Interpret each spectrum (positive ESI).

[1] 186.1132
(140.1069;100) C8H14NO+ loss of CH2O2
(186.1124;66) precursor
(126.0550;25) C6H8NO2+ loss of C3H8O
(84.0448;24) C4H6NO+
(86.0968;20) C5H12N+
(84.0812;20) C5H10N+
(85.0288;19) C4H5O2+
(114.0551;19) C5H8NO2+ loss of C4H8O
(122.0964;18) C8H12N+ loss of CH2O2 + H2O
(83.0859;16) C6H11+
(80.0499;15) C5H6N+
(140.0707;12) C7H10NO2+ loss of C2H6O
(98.0603;10) C5H8NO+ loss of C4H8O2
(81.0703;9) C6H9+
(141.1103;9)
(70.0657;9) C4H8N+
(112.1123;7) C7H14N+ loss of C2H2O3
(55.0550;7) C4H7+
(70.0293;7) C3H4NO+
(69.0704;6) C5H9+
(112.0758;6) C6H10NO+ loss of C3H6O2
(72.0449;5) C3H6NO+
ID: Ion formula C9H16NO3+; adduct and structure open. Retention time: 2.3 min.

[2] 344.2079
(85.0288;100) C4H5O2+
(344.2061;29) precursor
(95.0858;23) C7H11+
(86.0968;20) C5H12N+
(241.1429;16) C13H21O4+
(70.0657;15) C4H8N+
(60.0815;13) C3H10N+
(72.0813;10) C4H10N+
(139.1116;8) C9H15O+
(69.0704;7) C5H9+
(239.1274;6) C13H19O4+
(185.1646;6)
(97.1015;5) C7H13+
(55.0549;4) C4H7+
(213.1597;4)
(67.0548;4) C5H7+
(81.0703;4) C6H9+
ID: acylcarnitine; CAR 10:2;O2; C17H29NO6; [M+H]+. Only the carbons, unsaturation and extra oxygens of the chain are known. Retention time: 2.3 min.

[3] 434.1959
(287.1417;100) C13H23N2O3S+
(159.0836;94) C8H15OS+
(76.0220;69) C2H6NS+
(179.0484;38) C5H11N2O3S+
(162.0217;35) C5H8NO3S+
(84.0448;32) C4H6NO+
(127.1118;30) C8H15O+
(202.1258;21) C10H20NOS+
(116.0166;21) C4H6NOS+
(359.1630;20) C16H27N2O5S+ loss of C2H5NO2
(67.0548;19) C5H7+
(86.0968;19) C5H12N+
(70.0657;18) C4H8N+
(109.1014;16) C8H13+
(305.1520;15) C13H25N2O4S+
(288.1484;14) C16H20N2O3+•
(130.0498;12) C5H8NO3+
(71.0861;11) C5H11+
(99.0808;11) C6H11O+
(58.9957;10) C2H3S+
(89.0059;9) C3H5OS+
(434.1912;9)
ID: C18H32N3O7S+; most likely C18H31N3O7S as [M+H]+. No structure assigned. Retention time: 2.4 min.
Structure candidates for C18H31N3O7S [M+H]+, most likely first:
- CCCCCC(=O)CCSCC(NC(=O)CCC(N)C(=O)O)C(=O)NCC(=O)O (in silico) 0.21
- none of these 0.79

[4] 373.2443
(86.0968;100) C5H12N+
(70.0656;75) C4H8N+
(84.0812;73) C5H10N+
(373.2430;44) precursor
(129.1022;30) C6H13N2O+
(147.1124;24) C6H15N2O2+
(130.0861;23) C6H12NO2+
(72.0814;23) C4H10N+
(84.0448;19) C4H6NO+
(371.3582;13)
(81.0704;12) C6H9+
(55.0550;10) C4H7+
(95.0857;9) C7H11+
(112.0507;9) C4H6N3O+
(109.1014;9) C8H13+
(275.1424;8)
(67.0548;8) C5H7+
(116.0707;5) C5H10NO2+
(75.0269;5)
(102.0553;5) C4H8NO2+
(130.0501;5) C5H8NO3+
(136.0620;5)
ID: C17H33N4O5+; most likely C17H32N4O5 as [M+H]+. No structure assigned. Class: Polypeptides. Retention time: 1.8 min.

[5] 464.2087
(179.0483;100) C5H11N2O3S+
(76.0220;96) C2H6NS+
(139.1117;85) C9H15O+
(308.0904;83) C10H18N3O6S+
(70.0657;69)
(162.0217;48) C5H8NO3S+
(86.0968;43) C5H12N+
(84.0448;40) C4H6NO+
(83.0496;27) C5H7O+
(233.0587;25) C8H13N2O4S+
(84.0812;25) C5H10N+
(116.0166;23) C4H6NOS+
(130.0499;23) C5H8NO3+
(72.0813;19)
(120.0809;17)
(129.1022;16)
(177.0327;15)
(58.9957;15)
(144.0112;13)
(93.0703;12)
(79.0547;11)
(55.0550;10)
ID: Level 3: C19H33N3O8S | [M+H]+ | 4-hydroxynonenal glutathione or isomer | CCCCCC(O)C(CC=O)SCC(NC(=O)CCC(N)C(=O)O)C(=O)NCC(=O)O. Retention time: 2.3 min.

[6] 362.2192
(362.2166;100) precursor
(85.0288;72) C4H5O2+
(95.0859;51) C7H11+
(165.0909;22) C10H13O2+
(137.0961;22) C9H13O+
(60.0815;15) C3H10N+
(239.1274;13)
(109.1014;12) C8H13+
(70.0657;10) C4H8N+
(139.0753;10) C8H11O2+
(67.0548;7) C5H7+
(201.1120;5) C10H17O4+
(155.1065;5) C9H15O2+
(144.1019;5) C7H14NO2+
(183.1015;5) C10H15O3+
(86.0969;4) C5H12N+
(81.0704;4) C6H9+
(96.0893;4)
(84.0812;4) C5H10N+
(93.0702;3) C7H9+
ID: Lipid CAR 10:1;O3 (C17H31NO7, [M+H]+); chains and positions are not fixed. Retention time: 2.2 min.

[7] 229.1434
(109.1013;100) C8H13+
(127.1117;37) C8H15O+
(69.0704;16) C5H9+
(179.1064;15) C11H15O2+ loss of CH6O2
(197.1170;15) C11H17O3+ loss of CH4O
(123.1168;13) C9H15+
(95.0858;11) C7H11+
(67.0548;10) C5H7+
(110.1046;9)
(81.0703;9) C6H9+
(137.0959;8) C9H13O+ loss of C3H8O3
(173.1171;7) C9H17O3+ loss of C3H4O
(161.0960;7) C11H13O+ loss of CH8O3
(55.0549;7) C4H7+
(227.1830;6)
(95.0495;6) C6H7O+
(133.1010;6) C10H13+ loss of C2H8O4
(83.0859;6) C6H11+
(177.1637;5)
(155.1063;5) C9H15O2+ loss of C3H6O2
(119.0855;5) C9H11+
(93.0701;5) C7H9+
ID: C12H21O4+; most likely C12H20O4 as [M+H]+. No structure assigned. Class: Keto acids and derivatives. Retention time: 2.6 min.

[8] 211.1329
(123.1168;100) C9H15+ loss of C3H4O3
(95.0494;57) C6H7O+
(179.1064;52) C11H15O2+ loss of CH4O
(137.0960;27) C9H13O+ loss of C3H6O2
(81.0703;25) C6H9+
(95.0858;24) C7H11+
(109.1013;19) C8H13+
(69.0704;18) C5H9+
(139.0752;17) C8H11O2+ loss of C4H8O
(151.1115;15) C10H15O+ loss of C2H4O2
(75.0446;14) C3H7O2+
(67.0548;12) C5H7+
(85.0652;11) C5H9O+
(124.1202;10)
(93.0702;9) C7H9+
(107.0857;8) C8H11+
(133.1010;7) C10H13+ loss of C2H6O3
(55.0549;6) C4H7+
(68.9976;6) C3HO2+
(180.1101;5)
(105.0702;5) C8H9+
(79.0548;5) C6H7+
ID: Ion formula C12H19O3+; adduct and structure open. Retention time: 2.6 min.

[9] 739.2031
(70.0657;100) C4H8N+
(84.0812;57) C5H10N+
(110.0714;42) C5H8N3+
(86.0968;38) C5H12N+
(84.0448;29) C4H6NO+
(129.1022;28) C6H13N2O+
(120.0808;23) C8H10N+
(72.0813;21) C4H10N+
(136.0757;16) C8H10NO+
(56.0502;13) C3H6N+
(159.0915;12) C10H11N2+
(130.0651;12) C9H8N+
(83.0608;10) C4H7N2+
(91.0546;8) C7H7+
(102.0552;8) C4H8NO2+
(93.0451;6) C5H5N2+
(74.0606;6) C3H8NO+
(60.0451;6) C2H6NO+
(132.0807;6) C9H10N+
(103.0544;5) C8H7+
(87.0557;5) C3H7N2O+
(55.0550;4) C4H7+
ID: C23H39N4O23+ fits the precursor and fragments; [M+H]+ of C23H38N4O23. Structure not assigned. Retention time: 2.4 min.

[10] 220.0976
(220.0965;100) precursor
(105.0701;95) C8H9+
(174.0913;83) C11H12NO+ loss of CH2O2
(203.1095;40)
(120.0809;34) C8H10N+
(69.0705;24) C5H9+
(91.0546;22) C7H7+
(103.0545;22) C8H7+
(107.0494;21) C7H7O+
(79.0548;20) C6H7+
(200.1281;19)
(129.0699;19) C10H9+ loss of C2H5NO3
(184.0741;19)
(90.0554;18) C3H8NO2+
(156.0805;17) C11H10N+ loss of CH2O2 + H2O
(55.0550;16) C4H7+
(146.0960;13) C10H12N+ loss of C2H2O3
(81.0703;13) C6H9+
(130.0650;13) C9H8N+ loss of C3H6O3
(125.0959;13)
(67.0548;12) C5H7+
(97.1014;12)
ID: Ion formula C12H14NO3+; adduct and structure open. Class: Carboxylic acids and derivatives. Retention time: 2.4 min.

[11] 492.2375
(71.0861;100) C5H11+
(57.0706;70) C4H9+
(363.1941;65) C16H31N2O5S+
(130.0321;27) C5H8NOS+
(417.2046;25) C19H33N2O6S+ loss of C2H5NO2
(260.1673;23) C13H26NO2S+
(346.1673;22)
(84.0448;19) C4H6NO+
(116.0166;18) C4H6NOS+
(85.0110;16) C4H5S+
(234.0427;16) C8H12NO5S+
(113.0057;15) C5H5OS+
(144.0112;14) C5H6NO2S+
(216.0323;13)
(129.0658;12) C5H9N2O2+
(113.1326;11) C8H17+
(364.1971;11)
(55.0185;11) C3H3O+
(148.0424;9) C5H10NO2S+
(492.2344;8) precursor
(105.0007;8) C3H5O2S+
(217.1253;7) C11H21O2S+
ID: C21H38N3O8S+; most likely C21H37N3O8S as [M+H]+. No structure assigned. Class: Carboxylic acids and derivatives. Retention time: 2.6 min.
Structure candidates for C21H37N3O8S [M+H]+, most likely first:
- CCCCC(CC)COC(=O)CCSCC(NC(=O)CCC(N)C(=O)O)C(=O)NCC(=O)O (in silico) 0.13
- CCCCCCCCOC(=O)CCSCC(NC(=O)CCC(N)C(=O)O)C(=O)NCC(=O)O (in silico) 0.04
- none of these 0.83

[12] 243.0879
(243.0872;100) precursor
(172.0867;37) C10H10N3+ loss of C2HNO2
(216.0765;26) C11H10N3O2+ loss of HCN
(198.0661;15) C11H8N3O+ loss of CH3NO
(200.0817;4) C11H10N3O+ loss of HNCO
(173.0905;4)
(170.0714;4) C10H8N3+ loss of C2H3NO2
(145.0759;4) C9H9N2+ loss of C3H2N2O2
(217.0797;3)
(199.0694;2)
ID: Putatively lumichrome (C12H10N4O2, [M+H]+): c1(C)cc2nc3c(=O)[nH]c(=O)[nH]c3nc2cc1C. Retention time: 2.4 min.

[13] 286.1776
(70.0657;100) C4H8N+
(86.0968;38) C5H12N+
(84.0812;25) C5H10N+
(72.0813;23) C4H10N+
(127.0866;21) C6H11N2O+
(129.1022;17) C6H13N2O+
(155.0813;17) C7H11N2O2+
(116.0707;14) C5H10NO2+
(214.0972;12)
(84.0448;7) C4H6NO+
(159.0914;6) C10H11N2+
(260.1026;6)
(110.0714;6) C5H8N3+
(286.1756;6) precursor
(186.1025;5) C11H12N3+
(229.1543;4) C11H21N2O3+ loss of C2H3NO
(143.1178;4) C7H15N2O+
(171.0916;4) C11H11N2+
(69.0704;4) C5H9+
(71.0690;4)
(120.0808;4) C8H10N+
(55.0549;4) C4H7+
ID: C13H24N3O4+; most likely C13H23N3O4 as [M+H]+. No structure assigned. Retention time: 2.1 min.
Structure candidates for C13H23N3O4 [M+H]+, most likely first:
- Gly-Pro-Ile, CCC(C)C(NC(=O)C1CCCN1C(=O)CN)C(=O)O 0.15
- Gly-Pro-Leu, CC(C)CC(NC(=O)C1CCCN1C(=O)CN)C(=O)O 0.10
- none of these 0.75

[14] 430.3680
(430.3672;100) precursor
(81.0704;9) C6H9+
(95.0860;8) C7H11+
(260.2003;7) C17H26NO+
(69.0705;6) C5H9+
(70.0657;6) C4H8N+
(67.0548;5) C5H7+
(84.0813;5) C5H10N+
(157.1008;5) C12H13+
(109.1016;5) C8H13+
(86.0969;5) C5H12N+
(55.0550;4) C4H7+
(133.1011;4) C10H13+
(145.1011;4) C11H13+
(83.0860;4) C6H11+
(143.0855;4) C11H11+
(91.0548;4) C7H7+
(131.0854;4) C10H11+
(107.0859;4) C8H11+
(159.1168;4) C12H15+
(412.3589;4) C28H46NO+ loss of H2O
(105.0699;4) C8H9+
ID: Best formula C28H47NO2 as [M+H]+; not identified further. Retention time: 2.5 min.

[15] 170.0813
(170.0808;100) precursor
(72.0449;95) C3H6NO+ loss of C5H6O2
(89.0713;83)
(152.0703;64) C8H10NO2+ loss of H2O
(109.0649;55) C7H9O+ loss of CH3NO2
(81.0703;50) C6H9+ loss of C2H3NO3
(124.0757;48) C7H10NO+ loss of CH2O2
(55.0549;45) C4H7+
(70.0657;44) C4H8N+
(168.1015;41)
(151.0751;41)
(95.0858;40) C7H11+ loss of CHNO3
(67.0548;40) C5H7+
(93.0576;39) C6H7N+•
(88.9529;38)
(84.9601;36)
(126.0913;35) C7H12NO+ loss of CO2
(83.0859;35) C6H11+ loss of C2HNO3
(126.0550;35) C6H8NO2+ loss of C2H4O
(123.0806;32)
(56.9655;31)
(98.0603;30) C5H8NO+ loss of C3H4O2
ID: Ion formula C8H12NO3+; adduct and structure open. Retention time: 1.8 min.

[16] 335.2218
(335.2198;100) precursor
(81.0705;76) C6H9+
(119.0857;74) C9H11+
(91.0546;71) C7H7+
(79.0547;70) C6H7+
(55.0550;69) C4H7+
(109.1014;67) C8H13+
(93.0703;67) C7H9+
(105.0700;66) C8H9+
(317.2101;65) C20H29O3+ loss of H2O
(67.0548;64) C5H7+
(101.0600;63) C5H9O2+
(83.0496;57) C5H7O+
(111.0442;54) C6H7O2+
(133.1013;50) C10H13+
(95.0859;48) C7H11+
(121.0648;45) C8H9O+
(189.1634;45) C14H21+
(69.0704;44) C5H9+
(131.0855;43) C10H11+
(107.0859;40) C8H11+
(299.1992;40)
ID: C20H31O4+; most likely C20H30O4 as [M+H]+. No structure assigned. Retention time: 2.5 min.

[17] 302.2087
(86.0968;100) C5H12N+
(143.1178;77) C7H15N2O+
(171.1126;29) C8H15N2O2+
(70.0657;15) C4H8N+
(132.1019;13) C6H14NO2+
(75.0558;9) C2H7N2O+
(72.0813;6) C4H10N+
(87.1001;5)
(144.1215;5)
(69.0704;4) C5H9+
(84.0449;4) C4H6NO+
(84.0812;4) C5H10N+
ID: C14H28N3O4+; most likely C14H27N3O4 as [M+H]+. No structure assigned. Retention time: 2.3 min.
Structure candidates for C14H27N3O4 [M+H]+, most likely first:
- Gly-Ile-Ile, CCC(C)C(NC(=O)C(NC(=O)CN)C(C)CC)C(=O)O 0.17
- Gly-Leu-Ile, CCC(C)C(NC(=O)C(CC(C)C)NC(=O)CN)C(=O)O 0.05
- Gly-Ile-Leu, CCC(C)C(NC(=O)CN)C(=O)NC(CC(C)C)C(=O)O 0.04
- none of these 0.74

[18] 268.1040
(136.0617;100) C5H6N5+
(95.0858;15) C7H11+
(81.0704;13) C6H9+
(57.0705;11) C4H9+
(69.0705;11) C5H9+
(70.0657;10) C4H8N+
(67.0548;8) C5H7+
(91.0546;8) C7H7+
(55.0548;7) C4H7+
(268.1031;7) precursor
(83.0859;7) C6H11+
(71.0861;6) C5H11+
(172.9525;6)
(109.1015;6)
(84.0814;5) C5H10N+
(93.0703;5) C7H9+
(86.0969;5)
(84.0447;5) C4H6NO+
(137.0464;5) C5H5N4O+
(72.0813;5) C4H10N+
(79.0546;5) C6H7+
(105.0700;5)
ID: C10H14N5O4+; most likely C10H13N5O4 as [M+H]+. No structure assigned. Retention time: 1.8 min.
Structure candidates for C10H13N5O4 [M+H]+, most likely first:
- Adenosine, Nc1ncnc2c1ncn2C1OC(CO)C(O)C1O 0.07
- 2-(hydroxymethyl)-5-(2-imino-1H-purin-9-yl)oxolane-3,4-diol, N=c1nc2c(c[nH]1)ncn2C1OC(CO)C(O)C1O 0.03
- none of these 0.90

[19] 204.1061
(100.1123;100) C6H14N+
(187.0785;96) C9H15O2S+ loss of NH3
(204.1049;85) precursor
(81.0703;62) C6H9+
(58.9957;54) C2H3S+
(60.0451;47) C2H6NO+
(158.0995;36) C8H16NS+ loss of CH2O2
(86.0968;34) C5H12N+
(86.9903;29) C3H3OS+
(55.0549;26) C4H7+
(115.0577;19) C6H11S+ loss of C3H7NO2
(105.0007;18) C3H5O2S+ loss of C6H13N
(76.0220;18) C2H6NS+
(73.0112;17) C3H5S+
(158.1172;17) C8H16NO2+ loss of CH2S
(83.0859;12) C6H11+
(116.0530;9) C5H10NS+ loss of C4H8O2
(79.0547;9) C6H7+
(188.0834;9)
(138.0549;8)
(141.0729;8) C8H13S+ loss of CH5NO2
(84.0448;7) C4H6NO+
ID: C9H18NO2S+; most likely C9H17NO2S as [M+H]+. No structure assigned. Class: Carboxylic acids and derivatives. Retention time: 2.4 min.
Structure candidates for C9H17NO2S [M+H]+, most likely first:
- 2-pentyl-1,3-thiazolidine-4-carboxylic acid, CCCCCC1NC(C(=O)O)CS1 0.27
- 2-pentan-2-yl-1,3-thiazolidine-4-carboxylic acid, CCCC(C)C1NC(C(=O)O)CS1 0.12
- CC(C)CCC1NC(C(=O)O)CS1 (in silico) 0.04
- CCC(C)CC1NC(C(=O)O)CS1 (in silico) 0.03
- none of these 0.54

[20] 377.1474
(377.1447;100) precursor
(243.0872;70)
(172.0867;28) C10H10N3+
(216.0764;17) C11H10N3O2+
(69.0341;14) C4H5O+
(57.0342;10) C3H5O+
(244.0909;9)
(70.0657;9)
(198.0660;6) C11H8N3O+
(99.0445;6) C5H7O2+
(200.0818;5) C11H10N3O+
(71.0497;4) C4H7O+
(81.0340;4) C5H5O+
(86.0969;4)
(61.0291;4) C2H5O2+
ID: Riboflavin, C17H20N4O6, [M+H]+, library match (level 2). SMILES Cc1cc2nc3c(O)nc(=O)nc-3n(CC(O)C(O)C(O)CO)c2cc1C. Retention time: 2.2 min.

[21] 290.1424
(290.1414;100) precursor
(273.1150;25) C13H21O4S+ loss of NH3
(93.0702;18) C7H9+
(212.1102;16) C11H18NOS+ loss of C2H6O3
(154.1225;15) C9H16NO+
(86.0063;14) C3H4NS+
(58.9957;13) C2H3S+
(97.0110;13) C5H5S+
(109.1014;12) C8H13+
(67.0548;12) C5H7+
(56.0502;12) C3H6N+
(132.0114;12) C4H6NO2S+
(135.0805;10) C9H11O+
(91.0546;10) C7H7+
(258.1153;9) C12H20NO3S+ loss of CH4O
(76.0221;9) C2H6NS+
(107.0857;9) C8H11+
(186.1487;9) C10H20NO2+
(151.0574;8) C9H11S+
(69.0704;8) C5H9+
(79.0547;7) C6H7+
(244.1360;7) C12H22NO2S+ loss of CH2O2
ID: C13H24NO4S+; most likely C13H23NO4S as [M+H]+. No structure assigned. Class: Carboxylic acids and derivatives. Retention time: 2.4 min.
Structure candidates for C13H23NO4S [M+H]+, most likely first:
- COC(=O)CCCCCCCC1NC(C(=O)O)CS1 (in silico) 0.19
- none of these 0.81

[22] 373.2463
(86.0968;100) C5H12N+
(143.1178;42) C7H15N2O+
(203.1388;28) C9H19N2O3+
(132.1019;18) C6H14NO2+
(171.1126;17) C8H15N2O2+
(70.0657;15) C4H8N+
(243.1331;13) C11H19N2O4+
(242.1494;13) C11H20N3O3+
(75.0558;8) C2H7N2O+
(84.0448;7) C4H6NO+
(215.1387;7) C10H19N2O3+
(69.0704;6) C5H9+
(84.0812;5) C5H10N+
(197.1286;4) C10H17N2O2+
(87.1001;4)
(72.0813;4) C4H10N+
ID: C17H33N4O5+; most likely C17H32N4O5 as [M+H]+. No structure assigned. Retention time: 2.3 min.

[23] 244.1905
(226.1798;100) C13H24NO2+ loss of H2O
(180.1745;19) C12H22N+ loss of CH2O2 + H2O
(81.0703;17) C6H9+
(83.0860;16) C6H11+
(227.1832;14)
(95.0859;14) C7H11+
(55.0549;13) C4H7+
(109.1014;13) C8H13+
(163.1479;11) C12H19+ loss of CH7NO3
(69.0704;11) C5H9+
(93.0702;10) C7H9+
(107.0857;10) C8H11+
(67.0548;9) C5H7+
(97.1015;9) C7H13+
(121.1013;8) C9H13+
(79.0547;7) C6H7+
(197.1171;7)
(57.0706;6) C4H9+
(208.1695;6) C13H22NO+ loss of 2 H2O
(127.1116;6) C8H15O+
(198.1848;4) C12H24NO+ loss of CH2O2
(181.1584;4) C12H21O+ loss of CH5NO2
ID: C13H26NO3+; most likely C13H25NO3 as [M+H]+. No structure assigned. Class: Fatty Acyls. Retention time: 2.6 min.
Structure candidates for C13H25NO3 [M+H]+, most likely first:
- 13-amino-13-oxotridecanoic acid, NC(=O)CCCCCCCCCCCC(=O)O (in silico) 0.21
- none of these 0.79

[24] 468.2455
(70.0657;100) C4H8N+
(84.0812;41) C5H10N+
(84.0448;22) C4H6NO+
(129.1022;21) C6H13N2O+
(112.0507;17) C4H6N3O+
(152.0565;15)
(136.0618;13) C5H6N5+
(155.0813;13) C7H11N2O2+
(468.2452;13) precursor
(127.0866;11) C6H11N2O+
(110.0714;10) C5H8N3+
(116.0706;8) C5H10NO2+
(102.0552;8) C4H8NO2+
(353.1810;8) C16H25N4O5+
(72.0812;7) C4H10N+
(81.0340;7) C5H5O+
(86.0968;6) C5H12N+
(56.0502;5) C3H6N+
(199.1073;5) C9H15N2O3+
(171.1126;5) C8H15N2O2+
(335.1710;4) C16H23N4O4+
(71.0691;4)
ID: C21H34N5O7+; most likely C21H33N5O7 as [M+H]+. No structure assigned. Class: Polypeptides. Retention time: 2.0 min.
Structure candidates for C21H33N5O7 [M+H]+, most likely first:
- CC(O)C(NC(=O)C1CCCN1C(=O)CNC(=O)C1CCCN1)C(=O)N1CCCC1C(=O)O (in silico) 0.19
- none of these 0.81

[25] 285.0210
(156.0112;100) C6H6NO2S+
(108.0446;65) C6H6NO+
(92.0498;31) C6H6N+
(285.0202;27) precursor
(68.0501;11) C4H6N+
(110.0602;10) C6H8NO+
(65.0392;8) C5H5+
(130.0167;7) C4H5ClN3+
(157.0150;5)
ID: Neutral formula C10H9ClN4O2S ([M+H]+); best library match Sulfachloropyridazine, SMILES Nc1ccc(S(=O)(=O)Nc2ccc(Cl)nn2)cc1. Alternative with the same formula: Sulfaclozine (Nc1ccc(S(=O)(=O)Nc2cncc(Cl)n2)cc1). (Benzene and substituted derivatives). Retention time: 2.5 min.

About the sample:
Source: Mus musculus
Acquired on: Q Exactive Plus
Sample metadata: treatment: infected, benznidazole; strain: C3H/HeJ; time: 17 days after infection; health: acute Chagas disease; material: liver; method: C8 column, positive mode, Q Exactive Plus
Data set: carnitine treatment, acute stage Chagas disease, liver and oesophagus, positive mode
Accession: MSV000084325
